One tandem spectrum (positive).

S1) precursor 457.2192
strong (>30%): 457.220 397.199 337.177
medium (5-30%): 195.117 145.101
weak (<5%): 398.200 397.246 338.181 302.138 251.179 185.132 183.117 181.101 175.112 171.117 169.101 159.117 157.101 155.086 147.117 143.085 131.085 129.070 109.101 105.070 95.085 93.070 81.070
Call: Likely formula C24H34O7 ([M+Na]+, ion C24H34NaO7+). Confidence 0.99. Elutes at 3.9 min.
Peak assignments: 457.220 C24H34NaO7+ precursor | 397.199 C22H30NaO5+ (loss of C2H4O2) | 337.177 C20H26NaO3+ | 251.179 C19H23+ | 195.117 C15H15+ | 185.132 C14H17+ | 183.117 C14H15+ | 181.101 C14H13+ | 175.112 C12H15O+ | 171.117 C13H15+ | 169.101 C13H13+ | 159.117 C12H15+ | 157.101 C12H13+ | 155.086 C12H11+ | 147.117 C11H15+ | 143.085 C11H11+ | 109.101 C8H13+ | 105.070 C8H9+ | 95.085 C7H11+ | 93.070 C7H9+ | 81.070 C6H9+

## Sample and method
Source given for the study: environmental samples
Instrument: Q Exactive
Preparation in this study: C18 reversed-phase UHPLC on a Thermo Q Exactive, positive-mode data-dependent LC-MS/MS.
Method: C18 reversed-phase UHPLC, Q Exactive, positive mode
Study: EMP 500 Metabolomics
